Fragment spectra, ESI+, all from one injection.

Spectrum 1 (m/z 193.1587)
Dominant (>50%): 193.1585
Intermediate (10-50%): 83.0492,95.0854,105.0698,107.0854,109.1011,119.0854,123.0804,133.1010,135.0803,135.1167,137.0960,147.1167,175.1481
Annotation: Composition C13H21O+; not identified further. Estimated probability 1.00. Observed at 3.8 min.
Peaks:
- 83.0492 = C5H7O+
- 95.0854 = C7H11+
- 105.0698 = C8H9+
- 107.0854 = C8H11+
- 109.1011 = C8H13+
- 119.0854 = C9H11+
- 123.0804 = C8H11O+
- 133.1010 = C10H13+
- 135.0803 = C9H11O+
- 135.1167 = C10H15+
- 137.0960 = C9H13O+
- 147.1167 = C11H15+
- 175.1481 = C13H19+
- 193.1585 = precursor

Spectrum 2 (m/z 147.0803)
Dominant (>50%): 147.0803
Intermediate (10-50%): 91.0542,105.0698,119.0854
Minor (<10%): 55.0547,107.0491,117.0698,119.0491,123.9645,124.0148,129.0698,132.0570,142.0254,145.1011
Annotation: Composition C10H11O+; not identified further. Estimated probability 1.00. Observed at 3.8 min.
Peaks:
- 91.0542 = C7H7+
- 105.0698 = C8H9+
- 107.0491 = C7H7O+
- 117.0698 = C9H9+
- 119.0491 = C8H7O+
- 119.0854 = C9H11+
- 129.0698 = C10H9+
- 132.0570 = C9H8O+•
- 147.0803 = precursor

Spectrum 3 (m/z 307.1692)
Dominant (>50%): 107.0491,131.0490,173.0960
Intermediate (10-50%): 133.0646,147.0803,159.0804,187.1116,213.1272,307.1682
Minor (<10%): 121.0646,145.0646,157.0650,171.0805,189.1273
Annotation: Composition C21H23O2+; not identified further. Estimated probability 0.98. Observed at 3.8 min.
Peaks:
- 107.0491 = C7H7O+
- 121.0646 = C8H9O+
- 131.0490 = C9H7O+
- 133.0646 = C9H9O+
- 147.0803 = C10H11O+
- 159.0804 = C11H11O+
- 171.0805 = C12H11O+
- 173.0960 = C12H13O+
- 187.1116 = C13H15O+
- 189.1273 = C13H17O+
- 213.1272 = C15H17O+
- 307.1682 = precursor

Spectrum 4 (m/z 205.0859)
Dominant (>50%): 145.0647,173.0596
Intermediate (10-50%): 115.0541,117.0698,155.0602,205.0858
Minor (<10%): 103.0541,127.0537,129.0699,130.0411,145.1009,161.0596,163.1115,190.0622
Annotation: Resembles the [M+H-H2O]+ spectrum of Sinapyl alcohol (COc1cc(C=CCO)cc(OC)c1O, m/z 193.0859); the precursor differs by +C. That gives C12H13O3+. The scaffold is a hypothesis. Observed at 3.9 min.
Peaks:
- 103.0541 = C8H7+
- 115.0541 = C9H7+
- 117.0698 = C9H9+
- 127.0537 = C10H7+
- 145.0647 = C10H9O+
- 161.0596 = C10H9O2+
- 173.0596 = C11H9O2+
- 205.0858 = precursor

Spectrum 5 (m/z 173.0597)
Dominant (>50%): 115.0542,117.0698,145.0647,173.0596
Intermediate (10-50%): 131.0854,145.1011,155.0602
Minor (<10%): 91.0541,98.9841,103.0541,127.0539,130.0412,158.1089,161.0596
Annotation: Composition C11H9O2+; not identified further. Estimated probability 1.00. Observed at 3.9 min.
Peaks:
- 91.0541 = C7H7+
- 103.0541 = C8H7+
- 115.0542 = C9H7+
- 117.0698 = C9H9+
- 145.0647 = C10H9O+

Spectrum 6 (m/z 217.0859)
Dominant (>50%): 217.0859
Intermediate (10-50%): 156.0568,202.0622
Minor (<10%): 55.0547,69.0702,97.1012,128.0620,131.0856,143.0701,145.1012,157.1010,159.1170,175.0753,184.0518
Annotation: Composition C13H13O3+; not identified further. Estimated probability 1.00. Observed at 3.9 min.
Peaks:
- 55.0547 = C4H7+
- 69.0702 = C5H9+
- 131.0856 = C10H11+
- 145.1012 = C11H13+
- 156.0568 = C11H8O+•
- 175.0753 = C11H11O2+
- 184.0518 = C12H8O2+•
- 202.0622 = C12H10O3+•
- 217.0859 = precursor

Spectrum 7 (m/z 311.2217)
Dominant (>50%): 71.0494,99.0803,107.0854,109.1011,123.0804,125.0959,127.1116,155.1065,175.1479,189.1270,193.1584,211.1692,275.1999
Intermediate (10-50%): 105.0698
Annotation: Composition C18H31O4+; not identified further. Possibly formed in the source. Estimated probability 1.00. Observed at 3.9 min.
Peaks:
- 71.0494 = C4H7O+
- 99.0803 = C6H11O+
- 105.0698 = C8H9+
- 107.0854 = C8H11+
- 109.1011 = C8H13+
- 123.0804 = C8H11O+
- 125.0959 = C8H13O+
- 127.1116 = C8H15O+
- 155.1065 = C9H15O2+
- 175.1479 = C13H19+
- 193.1584 = C13H21O+
- 211.1692 = C13H23O2+
- 275.1999 = C18H27O2+

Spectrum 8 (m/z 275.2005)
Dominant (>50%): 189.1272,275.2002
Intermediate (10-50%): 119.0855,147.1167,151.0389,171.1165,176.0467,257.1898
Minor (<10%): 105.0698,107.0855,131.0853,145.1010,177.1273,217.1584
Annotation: Composition C18H27O2+; not identified further. Possibly formed in the source. Estimated probability 1.00. Observed at 3.9 min.
Peaks:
- 105.0698 = C8H9+
- 107.0855 = C8H11+
- 119.0855 = C9H11+
- 131.0853 = C10H11+
- 145.1010 = C11H13+
- 147.1167 = C11H15+
- 171.1165 = C13H15+
- 177.1273 = C12H17O+
- 189.1272 = C13H17O+
- 217.1584 = C15H21O+
- 257.1898 = C18H25O+
- 275.2002 = precursor

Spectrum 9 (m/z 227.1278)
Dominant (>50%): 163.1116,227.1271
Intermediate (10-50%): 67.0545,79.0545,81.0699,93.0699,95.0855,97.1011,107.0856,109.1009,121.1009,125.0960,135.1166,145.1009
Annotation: Ion C12H19O4+, likely [M+H]+ of C12H18O4; structure open. Estimated probability 0.95. Observed at 3.9 min.
Peaks:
- 67.0545 = C5H7+
- 79.0545 = C6H7+
- 81.0699 = C6H9+
- 93.0699 = C7H9+
- 95.0855 = C7H11+
- 97.1011 = C7H13+
- 107.0856 = C8H11+
- 109.1009 = C8H13+
- 121.1009 = C9H13+
- 125.0960 = C8H13O+
- 135.1166 = C10H15+
- 145.1009 = C11H13+
- 163.1116 = C11H15O+
- 227.1271 = precursor

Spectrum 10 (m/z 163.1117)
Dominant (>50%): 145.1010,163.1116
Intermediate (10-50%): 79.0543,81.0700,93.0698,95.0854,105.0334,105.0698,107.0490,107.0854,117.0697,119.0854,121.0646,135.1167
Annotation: Level 3: related to the [M+H-2H2O]+ ion of Dihydrojasmonic Acid, CCCCCC1C(=O)CCC1CC(=O)O, with -CH2 (-14.0157 Da). Ion formula C11H15O+. The formula is firmer than the structure. Observed at 3.9 min.
Peaks:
- 79.0543 = C6H7+
- 81.0700 = C6H9+
- 93.0698 = C7H9+
- 95.0854 = C7H11+
- 105.0698 = C8H9+
- 107.0490 = C7H7O+
- 107.0854 = C8H11+
- 117.0697 = C9H9+
- 119.0854 = C9H11+
- 121.0646 = C8H9O+
- 135.1167 = C10H15+
- 145.1010 = C11H13+
- 163.1116 = precursor

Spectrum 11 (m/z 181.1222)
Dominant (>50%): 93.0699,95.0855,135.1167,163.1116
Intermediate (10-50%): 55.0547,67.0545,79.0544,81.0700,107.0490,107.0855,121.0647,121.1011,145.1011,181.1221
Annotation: [M+H]+ of Dihydroactinidiolide (C11H16O2); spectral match. CC1(C)CCCC2(C)OC(=O)C=C12. Compound class: Organoheterocyclic compounds > Benzofurans. Observed at 3.9 min.
Peaks:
- 55.0547 = C4H7+
- 67.0545 = C5H7+
- 79.0544 = C6H7+
- 81.0700 = C6H9+
- 93.0699 = C7H9+
- 95.0855 = C7H11+
- 107.0490 = C7H7O+
- 107.0855 = C8H11+
- 121.0647 = C8H9O+
- 121.1011 = C9H13+
- 135.1167 = C10H15+
- 145.1011 = C11H13+
- 163.1116 = C11H15O+
- 181.1221 = precursor

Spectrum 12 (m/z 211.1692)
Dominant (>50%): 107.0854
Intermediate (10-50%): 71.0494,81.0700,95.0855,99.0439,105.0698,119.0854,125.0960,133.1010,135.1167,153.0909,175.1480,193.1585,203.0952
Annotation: Composition C13H23O2+; not identified further. Possibly formed in the source. Estimated probability 1.00. Observed at 4.0 min.
Peaks:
- 71.0494 = C4H7O+
- 81.0700 = C6H9+
- 95.0855 = C7H11+
- 99.0439 = C5H7O2+
- 105.0698 = C8H9+
- 107.0854 = C8H11+
- 125.0960 = C8H13O+
- 133.1010 = C10H13+
- 135.1167 = C10H15+
- 153.0909 = C9H13O2+
- 175.1480 = C13H19+
- 193.1585 = C13H21O+

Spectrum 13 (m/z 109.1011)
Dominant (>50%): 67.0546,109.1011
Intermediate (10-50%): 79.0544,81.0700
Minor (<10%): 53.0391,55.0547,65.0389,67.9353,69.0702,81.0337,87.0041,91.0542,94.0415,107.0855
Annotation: Composition C8H13+; not identified further. Estimated probability 1.00. Observed at 4.0 min.
Peaks:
- 55.0547 = C4H7+
- 67.0546 = C5H7+
- 79.0544 = C6H7+
- 81.0700 = C6H9+
- 109.1011 = precursor

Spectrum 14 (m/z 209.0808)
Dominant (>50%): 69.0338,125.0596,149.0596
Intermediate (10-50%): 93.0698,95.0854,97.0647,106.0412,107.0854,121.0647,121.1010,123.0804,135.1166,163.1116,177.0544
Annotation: Composition C11H13O4+; not identified further. Estimated probability 1.00. Observed at 4.0 min.
Peaks:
- 69.0338 = C4H5O+
- 93.0698 = C7H9+
- 95.0854 = C7H11+
- 97.0647 = C6H9O+
- 106.0412 = C7H6O+•
- 107.0854 = C8H11+
- 121.0647 = C8H9O+
- 121.1010 = C9H13+
- 123.0804 = C8H11O+
- 125.0596 = C7H9O2+
- 149.0596 = C9H9O2+
- 177.0544 = C10H9O3+

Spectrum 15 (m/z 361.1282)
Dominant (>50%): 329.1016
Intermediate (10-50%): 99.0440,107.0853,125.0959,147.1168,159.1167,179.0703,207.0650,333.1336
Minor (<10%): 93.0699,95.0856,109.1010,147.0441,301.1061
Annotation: Ion C19H21O7+, likely [M+H]+ of C19H20O7; structure open. Estimated probability 0.74. Observed at 4.0 min.
Peaks:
- 93.0699 = C7H9+
- 95.0856 = C7H11+
- 99.0440 = C5H7O2+
- 107.0853 = C8H11+
- 109.1010 = C8H13+
- 125.0959 = C8H13O+
- 147.0441 = C9H7O2+
- 147.1168 = C11H15+
- 159.1167 = C12H15+
- 179.0703 = C10H11O3+
- 207.0650 = C11H11O4+
- 301.1061 = C17H17O5+
- 329.1016 = C18H17O6+
- 333.1336 = C18H21O6+

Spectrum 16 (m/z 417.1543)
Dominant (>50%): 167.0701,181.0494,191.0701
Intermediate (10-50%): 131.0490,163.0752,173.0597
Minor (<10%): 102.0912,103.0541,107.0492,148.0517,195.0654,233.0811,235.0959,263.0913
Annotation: Composition C22H25O8+; not identified further. Class: Furanoid lignans. Estimated probability 0.97. Observed at 4.0 min.
Peaks:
- 103.0541 = C8H7+
- 131.0490 = C9H7O+
- 163.0752 = C10H11O2+
- 167.0701 = C9H11O3+
- 173.0597 = C11H9O2+
- 181.0494 = C9H9O4+
- 191.0701 = C11H11O3+
- 233.0811 = C13H13O4+
- 235.0959 = C13H15O4+

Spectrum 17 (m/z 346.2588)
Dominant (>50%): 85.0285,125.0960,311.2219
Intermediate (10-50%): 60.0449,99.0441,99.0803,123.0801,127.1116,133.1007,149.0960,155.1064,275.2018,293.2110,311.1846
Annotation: Composition C18H36NO5+; not identified further. Estimated probability 0.93. Observed at 4.1 min.
Peaks:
- 85.0285 = C4H5O2+
- 99.0441 = C5H7O2+
- 99.0803 = C6H11O+
- 123.0801 = C8H11O+
- 125.0960 = C8H13O+
- 127.1116 = C8H15O+
- 133.1007 = C10H13+
- 149.0960 = C10H13O+
- 155.1064 = C9H15O2+
- 293.2110 = C18H29O3+
- 311.2219 = C18H31O4+

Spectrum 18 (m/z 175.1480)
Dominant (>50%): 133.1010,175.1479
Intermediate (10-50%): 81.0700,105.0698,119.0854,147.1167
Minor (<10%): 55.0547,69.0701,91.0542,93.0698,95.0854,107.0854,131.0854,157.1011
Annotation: Composition C13H19+; not identified further. Estimated probability 1.00. Observed at 4.1 min.
Peaks:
- 55.0547 = C4H7+
- 69.0701 = C5H9+
- 81.0700 = C6H9+
- 91.0542 = C7H7+
- 93.0698 = C7H9+
- 95.0854 = C7H11+
- 105.0698 = C8H9+
- 107.0854 = C8H11+
- 119.0854 = C9H11+
- 131.0854 = C10H11+
- 133.1010 = C10H13+
- 147.1167 = C11H15+
- 175.1479 = precursor

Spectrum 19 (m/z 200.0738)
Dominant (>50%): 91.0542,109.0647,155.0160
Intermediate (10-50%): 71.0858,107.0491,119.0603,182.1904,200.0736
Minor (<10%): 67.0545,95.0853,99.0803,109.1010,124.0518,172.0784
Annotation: Composition C9H14NO2S+; not identified further. Class: Benzene and substituted derivatives. Estimated probability 1.00. Observed at 4.1 min.
Peaks:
- 67.0545 = C5H7+
- 71.0858 = C5H11+
- 91.0542 = C7H7+
- 95.0853 = C7H11+
- 99.0803 = C6H11O+
- 107.0491 = C7H7O+
- 109.0647 = C7H9O+
- 109.1010 = C8H13+
- 155.0160 = C7H7O2S+
- 172.0784 = C8H14NOS+
- 200.0736 = precursor

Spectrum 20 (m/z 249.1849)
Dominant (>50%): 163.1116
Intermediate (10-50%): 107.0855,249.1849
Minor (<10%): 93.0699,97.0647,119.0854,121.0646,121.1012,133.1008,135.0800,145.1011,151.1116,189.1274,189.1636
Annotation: Composition C16H25O2+; not identified further. Estimated probability 0.99. Observed at 4.1 min.
Peaks:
- 93.0699 = C7H9+
- 97.0647 = C6H9O+
- 107.0855 = C8H11+
- 119.0854 = C9H11+
- 121.0646 = C8H9O+
- 121.1012 = C9H13+
- 133.1008 = C10H13+
- 135.0800 = C9H11O+
- 145.1011 = C11H13+
- 151.1116 = C10H15O+
- 163.1116 = C11H15O+
- 189.1274 = C13H17O+
- 189.1636 = C14H21+
- 249.1849 = precursor

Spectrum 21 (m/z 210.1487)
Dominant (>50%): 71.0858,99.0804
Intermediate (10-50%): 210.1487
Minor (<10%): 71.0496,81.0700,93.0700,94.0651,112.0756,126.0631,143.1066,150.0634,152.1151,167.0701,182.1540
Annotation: Composition C12H20NO2+; not identified further. Estimated probability 1.00. Observed at 4.1 min.
Peaks:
- 71.0858 = C5H11+
- 94.0651 = C6H8N+
- 99.0804 = C6H11O+
- 112.0756 = C6H10NO+
- 210.1487 = precursor

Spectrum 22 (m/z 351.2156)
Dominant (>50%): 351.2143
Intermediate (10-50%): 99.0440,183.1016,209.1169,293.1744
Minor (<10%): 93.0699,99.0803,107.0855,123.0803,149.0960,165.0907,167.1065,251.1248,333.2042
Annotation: Composition C20H31O5+; not identified further. Estimated probability 1.00. Observed at 4.2 min.
Peaks:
- 93.0699 = C7H9+
- 99.0440 = C5H7O2+
- 99.0803 = C6H11O+
- 107.0855 = C8H11+
- 123.0803 = C8H11O+
- 149.0960 = C10H13O+
- 165.0907 = C10H13O2+
- 167.1065 = C10H15O2+
- 183.1016 = C10H15O3+
- 209.1169 = C12H17O3+
- 293.1744 = C17H25O4+
- 351.2143 = precursor

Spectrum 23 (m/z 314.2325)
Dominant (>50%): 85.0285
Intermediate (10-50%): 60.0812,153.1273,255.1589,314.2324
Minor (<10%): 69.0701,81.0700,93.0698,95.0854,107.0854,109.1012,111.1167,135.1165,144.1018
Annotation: Fragments are those of a acylcarnitine. Mass fits CAR 10:1, C17H31NO4, as [M+H]+. Observed at 4.2 min.
Peaks:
- 60.0812 = C3H10N+
- 69.0701 = C5H9+
- 81.0700 = C6H9+
- 85.0285 = C4H5O2+
- 109.1012 = C8H13+
- 153.1273 = C10H17O+
- 255.1589 = C14H23O4+
- 314.2324 = precursor

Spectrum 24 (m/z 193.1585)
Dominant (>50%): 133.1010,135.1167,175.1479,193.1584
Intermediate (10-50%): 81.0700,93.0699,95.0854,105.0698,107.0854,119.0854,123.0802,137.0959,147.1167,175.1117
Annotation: Ion C13H21O+, likely [M+H]+ of C13H20O; structure open. Estimated probability 0.77. Observed at 4.2 min.
Peaks:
- 81.0700 = C6H9+
- 93.0699 = C7H9+
- 95.0854 = C7H11+
- 105.0698 = C8H9+
- 107.0854 = C8H11+
- 119.0854 = C9H11+
- 123.0802 = C8H11O+
- 133.1010 = C10H13+
- 135.1167 = C10H15+
- 137.0959 = C9H13O+
- 147.1167 = C11H15+
- 175.1479 = C13H19+
- 193.1584 = precursor
Candidates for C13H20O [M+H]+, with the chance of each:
- Ionone, CC(=O)C=CC1C(C)=CCCC1(C)C 0.07
- 1-(3-methyl-6-prop-1-en-2-ylcyclohex-2-en-1-yl)propan-2-one, C=C(C)C1CCC(C)=CC1CC(C)=O 0.05
- pseudoionone, CC(=O)C=CC=C(C)CCC=C(C)C 0.04
- something else 0.84

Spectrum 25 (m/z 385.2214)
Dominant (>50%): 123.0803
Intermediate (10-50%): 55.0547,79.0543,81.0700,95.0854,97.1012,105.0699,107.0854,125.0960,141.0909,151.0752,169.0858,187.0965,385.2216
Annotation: Ion formula probably C20H33O7+. This ion alone may not settle the call. Estimated probability 0.77. Observed at 4.2 min.
Peaks:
- 55.0547 = C4H7+
- 79.0543 = C6H7+
- 81.0700 = C6H9+
- 95.0854 = C7H11+
- 97.1012 = C7H13+
- 105.0699 = C8H9+
- 107.0854 = C8H11+
- 123.0803 = C8H11O+
- 125.0960 = C8H13O+
- 141.0909 = C8H13O2+
- 151.0752 = C9H11O2+
- 169.0858 = C9H13O3+
- 187.0965 = C9H15O4+
- 385.2216 = precursor

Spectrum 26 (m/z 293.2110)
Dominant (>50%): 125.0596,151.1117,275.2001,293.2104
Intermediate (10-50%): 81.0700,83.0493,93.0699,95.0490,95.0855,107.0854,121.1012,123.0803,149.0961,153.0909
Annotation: Composition C18H29O3+; not identified further. Estimated probability 1.00. Observed at 4.2 min.
Peaks:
- 81.0700 = C6H9+
- 83.0493 = C5H7O+
- 93.0699 = C7H9+
- 95.0490 = C6H7O+
- 95.0855 = C7H11+
- 107.0854 = C8H11+
- 121.1012 = C9H13+
- 123.0803 = C8H11O+
- 125.0596 = C7H9O2+
- 149.0961 = C10H13O+
- 151.1117 = C10H15O+
- 153.0909 = C9H13O2+
- 275.2001 = C18H27O2+
- 293.2104 = precursor

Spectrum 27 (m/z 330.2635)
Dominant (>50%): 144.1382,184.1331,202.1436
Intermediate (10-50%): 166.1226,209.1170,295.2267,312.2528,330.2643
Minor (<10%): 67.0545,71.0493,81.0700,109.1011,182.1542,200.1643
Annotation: Composition C18H36NO4+; not identified further. Estimated probability 0.98. Observed at 4.2 min.
Peaks:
- 67.0545 = C5H7+
- 71.0493 = C4H7O+
- 81.0700 = C6H9+
- 109.1011 = C8H13+
- 144.1382 = C8H18NO+
- 166.1226 = C10H16NO+
- 182.1542 = C11H20NO+
- 184.1331 = C10H18NO2+
- 200.1643 = C11H22NO2+
- 202.1436 = C10H20NO3+
- 295.2267 = C18H31O3+
- 312.2528 = C18H34NO3+
- 330.2643 = precursor

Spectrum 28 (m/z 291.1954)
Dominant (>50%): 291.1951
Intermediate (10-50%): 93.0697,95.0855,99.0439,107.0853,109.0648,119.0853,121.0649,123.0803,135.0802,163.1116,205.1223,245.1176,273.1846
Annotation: Composition C18H27O3+; not identified further. Estimated probability 1.00. Observed at 4.2 min.
Peaks:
- 93.0697 = C7H9+
- 95.0855 = C7H11+
- 99.0439 = C5H7O2+
- 107.0853 = C8H11+
- 109.0648 = C7H9O+
- 119.0853 = C9H11+
- 121.0649 = C8H9O+
- 123.0803 = C8H11O+
- 135.0802 = C9H11O+
- 163.1116 = C11H15O+
- 205.1223 = C13H17O2+
- 273.1846 = C18H25O2+
- 291.1951 = precursor

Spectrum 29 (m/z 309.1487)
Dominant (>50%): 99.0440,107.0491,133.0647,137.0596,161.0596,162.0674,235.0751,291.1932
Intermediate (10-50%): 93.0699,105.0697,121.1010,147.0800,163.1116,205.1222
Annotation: Composition C20H21O3+; not identified further. Estimated probability 0.97. Observed at 4.2 min.
Peaks:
- 93.0699 = C7H9+
- 99.0440 = C5H7O2+
- 105.0697 = C8H9+
- 107.0491 = C7H7O+
- 121.1010 = C9H13+
- 133.0647 = C9H9O+
- 137.0596 = C8H9O2+
- 147.0800 = C10H11O+
- 161.0596 = C10H9O2+
- 162.0674 = C10H10O2+•
- 163.1116 = C11H15O+
- 205.1222 = C13H17O2+
- 235.0751 = C16H11O2+

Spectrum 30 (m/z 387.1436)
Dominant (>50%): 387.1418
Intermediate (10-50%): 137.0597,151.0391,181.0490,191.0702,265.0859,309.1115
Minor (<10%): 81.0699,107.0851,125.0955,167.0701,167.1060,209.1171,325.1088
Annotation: Ion formula probably C21H23O7+. Estimated probability 0.65. Observed at 4.2 min.
Peaks:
- 81.0699 = C6H9+
- 107.0851 = C8H11+
- 125.0955 = C8H13O+
- 137.0597 = C8H9O2+
- 151.0391 = C8H7O3+
- 167.0701 = C9H11O3+
- 167.1060 = C10H15O2+
- 181.0490 = C9H9O4+
- 191.0702 = C11H11O3+
- 209.1171 = C12H17O3+
- 265.0859 = C17H13O3+
- 309.1115 = C19H17O4+
- 387.1418 = precursor

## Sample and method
Source given for the study: environmental samples
MS platform: Q Exactive
Method: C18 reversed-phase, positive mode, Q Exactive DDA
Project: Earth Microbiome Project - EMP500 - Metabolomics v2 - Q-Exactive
